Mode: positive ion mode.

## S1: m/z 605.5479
95.0855 = 1000 C7H11+ / 97.1011 = 522 C7H13+ / 109.1011 = 681 C8H13+ / 111.1167 = 257 C8H15+ / 121.1010 = 339 C9H13+
123.1166 = 337 C9H15+ / 135.1167 = 324 C10H15+ / 149.1323 = 170 C11H17+ / 265.2521 = 174 C18H33O+ / 605.5502 = 708 C39H73O4+ (precursor)
Result: C39H73O4+; most likely C39H74O5 as [M+H-H2O]+. No structure assigned. Class: Glycerolipids. (p = 0.95). RT 63.5 min.

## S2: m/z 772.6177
184.0730 = 693 C5H15NO4P+ / 367.3200 = 327 C23H43O3+ / 369.3352 = 108 C23H45O3+ / 381.3355 = 644 C24H45O3+ / 383.3511 = 1000 C24H47O3+
390.2766 = 129 / 392.2897 = 107 C24H40O4+• / 395.3514 = 306 C25H47O3+ / 409.3681 = 185 C26H49O3+ / 674.5163 = 150
Result: ether phosphatidylcholine; PC O-36:2; C44H86NO7P; [M+H]+. Only the total of carbons and double bonds is known. RT 63.7 min.

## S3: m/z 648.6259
95.0853 = 66 C7H11+ / 109.1010 = 71 C8H13+ / 177.8311 = 47 / 211.0952 = 53 / 252.2687 = 168 C17H34N+
264.2676 = 1000 C18H34N+ / 282.2790 = 140 C18H36NO+ / 402.2141 = 53 / 555.7152 = 56 / 630.6146 = 88 C42H80NO2+ (H2O lost)
Result: Head-group and chain ions give ceramide: Cer 18:1;O2/24:1, C42H81NO3, [M+H]+. Double-bond positions are not determined. RT 63.8 min.

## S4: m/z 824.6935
252.2679 = 205 C17H34N+ / 264.2679 = 1000 C18H34N+ / 266.2836 = 49 C18H36N+ / 278.2836 = 185 C19H36N+ / 282.2785 = 91 C18H36NO+
292.2993 = 98 C20H38N+ / 632.6324 = 31 / 644.6321 = 134 C43H82NO2+ / 646.6486 = 65 C43H84NO2+ / 662.6428 = 31
Result: [M+H]+ of HexCer 18:1;O2/25:1, C49H93NO8 (rule-based lipid annotation). Double-bond positions are not determined. RT 63.8 min.

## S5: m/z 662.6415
95.0854 = 34 / 121.1009 = 37 / 252.2677 = 263 C17H34N+ / 264.2679 = 1000 C18H34N+ / 278.2836 = 38
282.2784 = 219 C18H36NO+ / 644.6323 = 70 C43H82NO2+ (H2O lost) / 662.6509 = 35 C43H84NO3+ (precursor)
Result: Head-group and chain ions give ceramide: Cer 18:1;O2/25:1, C43H83NO3, [M+H]+. RT 63.9 min.

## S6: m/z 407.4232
95.0853 = 1000 C7H11+ / 97.1009 = 709 C7H13+ / 109.1009 = 662 C8H13+ / 111.1166 = 385 C8H15+ / 123.1163 = 392 C9H15+
125.1324 = 87 C9H17+ / 137.1322 = 146 C10H17+ / 151.1472 = 62 C11H19+ / 389.4071 = 83 / 407.4205 = 411 C28H55O+ (precursor)
Result: C28H55O+; most likely C28H54O as [M+H]+. No structure assigned. (p = 0.86). RT 64.0 min.

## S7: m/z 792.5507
91.0542 = 252 C7H7+ / 93.0696 = 128 C7H9+ / 95.0854 = 240 C7H11+ / 109.1009 = 150 C8H13+ / 117.0694 = 118 C9H9+
119.0852 = 112 C9H11+ / 131.0852 = 147 C10H11+ / 184.0728 = 487 C5H15NO4P+ / 264.2679 = 1000 C18H34N+ / 651.5344 = 170 C43H71O4+
Result: Ion formula C45H79NO8P+; adduct and structure open. Class: Glycerophospholipids. (p = 1.00). RT 64.1 min.

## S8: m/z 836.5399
91.0539 = 90 C7H7+ / 95.0854 = 120 C7H11+ / 109.1007 = 101 C8H13+ / 131.0850 = 98 C10H11+ / 184.0727 = 1000
185.0765 = 144 / 207.9974 = 189 / 341.3043 = 215 C21H41O3+ / 389.3035 = 229 C25H41O3+ / 651.5330 = 604
Result: Level 3: PS 40:6 | C46H78NO10P | [M+H]+. Only the total of carbons and double bonds is known. RT 64.5 min.

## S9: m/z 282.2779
95.0853 = 111 C7H11+ / 97.1010 = 183 C7H13+ / 111.1166 = 121 C8H15+ / 114.0910 = 128 C6H12NO+ / 128.1066 = 105 C7H14NO+
135.1164 = 142 C10H15+ / 149.1321 = 129 C11H17+ / 247.2412 = 379 C18H31+ (H2O + NH3 lost) / 265.2518 = 344 C18H33O+ (NH3 lost) / 282.2784 = 1000 C18H36NO+ (precursor)
Result: Ion formula C18H36NO+; adduct and structure open. Class: Fatty Acyls. (p = 1.00). RT 64.6 min.

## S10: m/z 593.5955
95.0852 = 48 C7H11+ / 97.1008 = 34 / 109.1010 = 31 / 247.2413 = 77 C18H31+ / 265.2518 = 106 C18H33O+
282.2783 = 464 C18H36NO+ / 284.2939 = 1000 C18H38NO+ / 310.3096 = 102 C20H40NO+ / 327.3351 = 41 C20H43N2O+
Result: C38H77N2O2+; most likely C38H76N2O2 as [M+H]+. No structure assigned. Class: Fatty Acyls. (p = 0.99). RT 64.6 min.
Possible structures for C38H76N2O2 [M+H]+ (probability): 38% N-[1-(octadecanoylamino)ethyl]octadecanamide, CCCCCCCCCCCCCCCCCC(=O)NC(C)NC(=O)CCCCCCCCCCCCCCCCC; 62% other

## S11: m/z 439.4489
95.0854 = 436 C7H11+ / 97.1010 = 551 C7H13+ / 103.0752 = 837 C5H11O2+ / 117.0908 = 364 C6H13O2+ / 121.1009 = 386 C9H13+
125.0958 = 383 C8H13O+ / 135.1165 = 450 C10H15+ / 139.1114 = 436 C9H15O+ / 149.1322 = 464 C11H17+ / 439.4501 = 1000 C29H59O2+ (precursor)
Result: C29H59O2+; most likely C29H58O2 as [M+H]+. No structure assigned. Class: Fatty Acyls. (p = 0.95). RT 64.9 min.
Possible structures for C29H58O2 [M+H]+ (probability): 24% Methyl octacosanoate, CCCCCCCCCCCCCCCCCCCCCCCCCCCC(=O)OC; 4% ethyl heptacosanoate, CCCCCCCCCCCCCCCCCCCCCCCCCCC(=O)OCC; 4% pentyl tetracosanoate, CCCCCCCCCCCCCCCCCCCCCCCC(=O)OCCCCC; 68% other

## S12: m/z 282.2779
95.0854 = 102 C7H11+ / 97.1011 = 158 C7H13+ / 111.1167 = 113 C8H15+ / 114.0912 = 110 C6H12NO+ / 128.1068 = 91 C7H14NO+
135.1166 = 128 C10H15+ / 149.1322 = 111 C11H17+ / 247.2415 = 362 C18H31+ (H2O + NH3 lost) / 265.2521 = 328 C18H33O+ (NH3 lost) / 282.2787 = 1000 C18H36NO+ (precursor)
Result: Ion formula C18H36NO+; adduct and structure open. Class: Fatty Acyls. (p = 1.00). RT 65.7 min.

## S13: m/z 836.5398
95.0853 = 74 C7H11+ / 109.1009 = 71 C8H13+ / 120.9661 = 113 / 164.0081 = 124 / 184.0730 = 1000
185.0766 = 135 / 186.0780 = 53 / 207.9983 = 55 / 341.3047 = 124 C21H41O3+ / 651.5336 = 349
Result: Lipid: PS 40:6 (C46H78NO10P, [M+H]+). Sum composition; the individual chains are not resolved. RT 66.6 min.

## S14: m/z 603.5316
95.0855 = 503 C7H11+ / 97.1011 = 286 C7H13+ / 109.1011 = 374 C8H13+ / 111.1167 = 169 C8H15+ / 121.1010 = 397 C9H13+
135.1166 = 409 C10H15+ / 149.1323 = 204 C11H17+ / 247.2416 = 186 C18H31+ / 265.2521 = 426 C18H33O+ / 603.5337 = 1000 C39H71O4+ (precursor)
Result: C39H71O4+; most likely C39H72O5 as [M+H-H2O]+. No structure assigned. Class: Glycerolipids. (p = 0.96). RT 67.0 min.

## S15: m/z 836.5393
95.0853 = 62 C7H11+ / 109.1008 = 41 C8H13+ / 131.0846 = 62 C10H11+ / 167.9791 = 50 / 184.0728 = 1000
185.0766 = 171 / 186.0756 = 51 / 207.9979 = 84 / 341.3043 = 110 C21H41O3+ / 651.5331 = 367
Result: Fragments are those of a phosphatidylserine. Mass fits PS 40:6, C46H78NO10P, as [M+H]+. Only the total of carbons and double bonds is known. RT 67.9 min.

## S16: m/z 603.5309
95.0855 = 576 C7H11+ / 97.1011 = 296 C7H13+ / 109.1011 = 394 C8H13+ / 111.1167 = 177 C8H15+ / 121.1010 = 426 C9H13+
123.1166 = 169 C9H15+ / 135.1166 = 438 C10H15+ / 149.1322 = 203 C11H17+ / 265.2522 = 350 C18H33O+ / 603.5331 = 1000 C39H71O4+ (precursor)
Result: C39H71O4+; most likely C39H72O5 as [M+H-H2O]+. No structure assigned. Class: Glycerolipids. (p = 0.96). RT 68.1 min.

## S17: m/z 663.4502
95.0854 = 145 / 97.1010 = 75 / 109.1010 = 108 / 111.1166 = 44 / 123.1165 = 66
137.1324 = 30 / 439.2025 = 134 C26H32O4P+ / 495.2645 = 1000 C30H40O4P+ / 551.3275 = 668 C34H48O4P+ / 607.3900 = 174 C38H56O4P+ (C4H8 lost)
Result: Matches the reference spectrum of Tris(2,4-di-tert-butylphenyl)phosphate. Formula C42H63O4P, ion [M+H]+, structure CC(C)(C)c1ccc(OP(=O)(Oc2ccc(C(C)(C)C)cc2C(C)(C)C)Oc2ccc(C(C)(C)C)cc2C(C)(C)C)c(C(C)(C)C)c1. Belongs to Organic phosphoric acids and derivatives. RT 68.2 min.

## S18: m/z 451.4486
95.0853 = 161 C7H11+ / 97.1009 = 134 C7H13+ / 109.1009 = 128 C8H13+ / 111.1166 = 78 C8H15+ / 123.1165 = 96 C9H15+
137.1321 = 48 C10H17+ / 139.1112 = 46 C9H15O+ / 149.1321 = 45 C11H17+ / 397.4030 = 570 C26H53O2+ (C4H6 lost) / 451.4494 = 1000 C30H59O2+ (precursor)
Result: Formula only (level 4): ion C30H59O2+; adduct uncertain. RT 68.3 min.

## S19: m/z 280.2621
95.0854 = 74 C7H11+ / 109.1010 = 89 C8H13+ / 123.1165 = 64 C9H15+ / 128.1067 = 56 C7H14NO+ / 149.1322 = 50 C11H17+
165.1635 = 64 C12H21+ / 179.1791 = 56 C13H23+ / 245.2258 = 437 C18H29+ (H2O + NH3 lost) / 263.2365 = 663 C18H31O+ (NH3 lost) / 280.2628 = 1000 C18H34NO+ (precursor)
Result: Ion formula C18H34NO+; adduct and structure open. Class: Fatty Acyls. (p = 1.00). RT 68.7 min.

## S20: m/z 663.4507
439.2023 = 171 C26H32O4P+ / 495.2645 = 1000 C30H40O4P+ / 551.3274 = 526 C34H48O4P+ / 607.3900 = 116 C38H56O4P+ (C4H8 lost)
Result: [M+H]+, C42H63O4P, CC(C)(C)c1ccc(OP(=O)(Oc2ccc(C(C)(C)C)cc2C(C)(C)C)Oc2ccc(C(C)(C)C)cc2C(C)(C)C)c(C(C)(C)C)c1, Tris(2,4-di-tert-butylphenyl)phosphate [level 2]. Belongs to Organic acids and derivatives > Organic phosphoric acids and derivatives. RT 69.3 min.

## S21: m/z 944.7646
91.0542 = 545 C7H7+ / 95.0854 = 590 C7H11+ / 105.0698 = 503 C8H9+ / 119.0853 = 619 C9H11+ / 131.0853 = 482 C10H11+
133.1010 = 545 C10H13+ / 203.1789 = 632 C15H23+ / 313.2731 = 1000 C19H37O3+ / 599.5028 = 444 C39H67O4+ / 623.5019 = 660 C41H67O4+
Result: Lipid: TG 58:10 (C61H98O6, [M+NH4]+). Sum composition; the individual chains are not resolved. RT 69.4 min.

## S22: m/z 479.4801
95.0854 = 164 C7H11+ / 97.1011 = 149 C7H13+ / 109.1010 = 127 C8H13+ / 111.1167 = 91 C8H15+ / 123.1165 = 73 C9H15+
135.1166 = 46 C10H15+ / 137.1323 = 54 C10H17+ / 139.1116 = 42 C9H15O+ / 425.4344 = 457 C28H57O2+ (C4H6 lost) / 479.4810 = 1000 C32H63O2+ (precursor)
Result: Tentative composition C32H63O2+. (p = 0.58). RT 69.7 min.

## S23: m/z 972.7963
91.0541 = 461 C7H7+ / 93.0697 = 286 C7H9+ / 95.0853 = 538 C7H11+ / 105.0697 = 383 C8H9+ / 109.1009 = 341 C8H13+
119.0852 = 442 C9H11+ / 131.0852 = 418 C10H11+ / 133.1008 = 386 C10H13+ / 623.5013 = 366 C41H67O4+ / 627.5333 = 1000 C41H71O4+
Result: [M+NH4]+ of TG 60:10, C63H102O6 (rule-based lipid annotation). Sum composition; the individual chains are not resolved. RT 70.1 min.

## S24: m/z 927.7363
95.0853 = 30 C7H11+ / 265.2517 = 24 C18H33O+ / 351.2285 = 122 C22H32NaO2+ / 577.5178 = 186 / 599.4995 = 158
623.5010 = 90 / 645.4839 = 187 / 649.5176 = 69 / 671.4992 = 178 C43H68NaO4+ / 927.7375 = 1000 C59H100NaO6+ (precursor)
Result: Tentative composition C59H100NaO6+. RT 70.4 min.

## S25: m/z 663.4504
439.2027 = 171 C26H32O4P+ / 495.2647 = 1000 C30H40O4P+ / 551.3279 = 528 C34H48O4P+ / 607.3898 = 112 C38H56O4P+ (C4H8 lost)
Result: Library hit: Tris(2,4-di-tert-butylphenyl)phosphate; C42H63O4P; [M+H]+; CC(C)(C)c1ccc(OP(=O)(Oc2ccc(C(C)(C)C)cc2C(C)(C)C)Oc2ccc(C(C)(C)C)cc2C(C)(C)C)c(C(C)(C)C)c1. No standard was run, so an isomer is possible. Belongs to Organic phosphoric acids and derivatives. RT 70.5 min.

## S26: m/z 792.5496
91.0543 = 88 C7H7+ / 95.0853 = 123 C7H11+ / 131.0850 = 115 C10H11+ / 184.0728 = 166 C5H15NO4P+ / 252.2685 = 89 C17H34N+
264.2679 = 1000 C18H34N+ / 282.2786 = 98 C18H36NO+ / 310.3084 = 90 C20H40NO+ / 341.3046 = 112 C21H41O3+ / 651.5323 = 969 C43H71O4+
Result: Ion formula C45H79NO8P+; adduct and structure open. Class: Glycerophospholipids. (p = 1.00). RT 70.8 min.

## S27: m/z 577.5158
95.0854 = 963 C7H11+ / 97.1010 = 431 C7H13+ / 109.1009 = 701 C8H13+ / 111.1166 = 192 C8H15+ / 121.1009 = 375 C9H13+
123.1165 = 340 C9H15+ / 135.1165 = 365 C10H15+ / 239.2363 = 195 C16H31O+ / 265.2518 = 299 C18H33O+ / 577.5179 = 1000 C37H69O4+ (precursor)
Result: Ion formula C37H69O4+; adduct and structure open. Class: Glycerolipids. (p = 1.00). RT 71.5 min.

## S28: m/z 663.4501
439.2025 = 165 C26H32O4P+ / 495.2645 = 1000 C30H40O4P+ / 551.3276 = 543 C34H48O4P+ / 607.3894 = 119 C38H56O4P+ (C4H8 lost)
Result: [M+H]+, C42H63O4P, CC(C)(C)c1ccc(OP(=O)(Oc2ccc(C(C)(C)C)cc2C(C)(C)C)Oc2ccc(C(C)(C)C)cc2C(C)(C)C)c(C(C)(C)C)c1, Tris(2,4-di-tert-butylphenyl)phosphate [level 2]. Class: Organic acids and derivatives > Organic phosphoric acids and derivatives. RT 71.7 min.

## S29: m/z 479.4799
95.0854 = 189 C7H11+ / 97.1011 = 157 C7H13+ / 109.1010 = 149 C8H13+ / 111.1167 = 105 C8H15+ / 123.1166 = 103 C9H15+
137.1321 = 52 C10H17+ / 139.1114 = 56 C9H15O+ / 149.1321 = 62 C11H17+ / 425.4343 = 563 C28H57O2+ (C4H6 lost) / 479.4813 = 1000 C32H63O2+ (precursor)
Result: Tentative composition C32H63O2+. (p = 0.58). RT 71.8 min.

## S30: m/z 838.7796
95.0854 = 146 C7H11+ / 97.1011 = 85 C7H13+ / 109.1009 = 110 C8H13+ / 123.1166 = 111 C9H15+ / 184.0729 = 350
239.2361 = 114 C16H31O+ / 537.4874 = 163 C34H65O4+ / 551.5021 = 497 C35H67O4+ / 565.5176 = 1000 C36H69O4+ / 579.5331 = 130 C37H71O4+
Result: triacylglycerol; TG 49:0; C52H100O6; [M+NH4]+. Only the total of carbons and double bonds is known. RT 71.9 min.

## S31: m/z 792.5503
91.0539 = 126 C7H7+ / 93.0696 = 98 C7H9+ / 95.0852 = 226 C7H11+ / 105.0696 = 102 C8H9+ / 109.1008 = 119 C8H13+
117.0692 = 88 C9H9+ / 184.0725 = 175 C5H15NO4P+ / 264.2678 = 1000 C18H34N+ / 282.2781 = 115 C18H36NO+ / 651.5307 = 94
Result: Ion formula C45H79NO8P+; adduct and structure open. Class: Glycerophospholipids. (p = 1.00). RT 72.0 min.

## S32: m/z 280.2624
95.0854 = 167 C7H11+ / 109.1009 = 180 C8H13+ / 123.1165 = 127 C9H15+ / 135.1165 = 94 C10H15+ / 149.1321 = 110 C11H17+
161.1321 = 93 / 165.1633 = 100 C12H21+ / 245.2257 = 681 C18H29+ (H2O + NH3 lost) / 263.2364 = 906 C18H31O+ (NH3 lost) / 280.2626 = 1000 C18H34NO+ (precursor)
Result: Ion formula C18H34NO+; adduct and structure open. (p = 1.00). RT 72.0 min.

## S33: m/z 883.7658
95.0855 = 18 C7H11+ / 109.1009 = 14 C8H13+ / 265.2520 = 12 C18H33O+ / 577.5179 = 123 / 579.5333 = 114
599.4996 = 126 C37H68NaO4+ / 601.5141 = 112 C37H70NaO4+ / 605.5484 = 89 / 627.5305 = 88 C39H72NaO4+ / 883.7708 = 1000 C55H104NaO6+ (precursor)
Result: C55H104NaO6+; most likely C55H104O6 as [M+Na]+. No structure assigned. Class: Glycerolipids. (p = 0.97). RT 72.3 min.

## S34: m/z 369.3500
95.0854 = 92 C7H11+ / 109.1010 = 109 C8H13+ / 135.1166 = 168 C10H15+ / 147.1166 = 217 C11H15+ / 149.1322 = 81 C11H17+
161.1321 = 211 C12H17+ / 175.1478 = 97 C13H19+ / 243.2103 = 79 C18H27+ / 259.2415 = 89 C19H31+ / 369.3510 = 1000 C27H45+ (precursor)
Result: Ion formula C27H45+; adduct and structure open. Class: Steroids and steroid derivatives. (p = 1.00). RT 72.5 min.

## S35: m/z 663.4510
439.2028 = 136 C26H32O4P+ / 495.2648 = 1000 C30H40O4P+ / 551.3279 = 653 C34H48O4P+ / 607.3901 = 158 C38H56O4P+ (C4H8 lost)
Result: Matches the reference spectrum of Tris(2,4-di-tert-butylphenyl)phosphate. Formula C42H63O4P, ion [M+H]+, structure CC(C)(C)c1ccc(OP(=O)(Oc2ccc(C(C)(C)C)cc2C(C)(C)C)Oc2ccc(C(C)(C)C)cc2C(C)(C)C)c(C(C)(C)C)c1. No standard was run, so an isomer is possible. (Organic acids and derivatives > Organic phosphoric acids and derivatives). RT 72.8 min.

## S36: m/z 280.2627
95.0855 = 142 C7H11+ / 109.1011 = 145 C8H13+ / 114.0912 = 83 C6H12NO+ / 123.1166 = 107 C9H15+ / 135.1166 = 85 C10H15+
149.1323 = 90 C11H17+ / 165.1635 = 91 C12H21+ / 245.2259 = 636 C18H29+ (H2O + NH3 lost) / 263.2366 = 834 C18H31O+ (NH3 lost) / 280.2629 = 1000 C18H34NO+ (precursor)
Result: Ion formula C18H34NO+; adduct and structure open. Class: Fatty Acyls. (p = 1.00). RT 73.1 min.

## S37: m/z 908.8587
95.0853 = 119 C7H11+ / 97.1010 = 72 C7H13+ / 109.1009 = 87 C8H13+ / 111.1167 = 38 / 123.1165 = 64 C9H15+
137.1321 = 32 / 267.2676 = 68 C18H35O+ / 579.5332 = 120 C37H71O4+ / 607.5646 = 1000 C39H75O4+ / 635.5954 = 144 C41H79O4+
Result: triacylglycerol; TG 54:0; C57H110O6; [M+NH4]+. Only the total of carbons and double bonds is known. RT 73.4 min.

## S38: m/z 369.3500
95.0854 = 189 C7H11+ / 109.1010 = 248 C8H13+ / 135.1165 = 308 C10H15+ / 147.1165 = 433 C11H15+ / 149.1322 = 174 C11H17+
161.1321 = 372 C12H17+ / 175.1477 = 170 C13H19+ / 215.1789 = 149 C16H23+ / 259.2414 = 148 C19H31+ / 369.3509 = 1000 C27H45+ (precursor)
Result: Ion formula C27H45+; adduct and structure open. Class: Steroids and steroid derivatives. (p = 1.00). RT 73.7 min.

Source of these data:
Organism: Mus musculus
Mass spectrometer: LTQ Orbitrap Velos
Method: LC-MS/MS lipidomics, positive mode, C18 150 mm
Extract: MPLEx chloroform/methanol, lipid phase
Strain: C57BL/6J
Treatment: West Nile virus E218A mutant
Material: brain cortex
Time: 6 days
Data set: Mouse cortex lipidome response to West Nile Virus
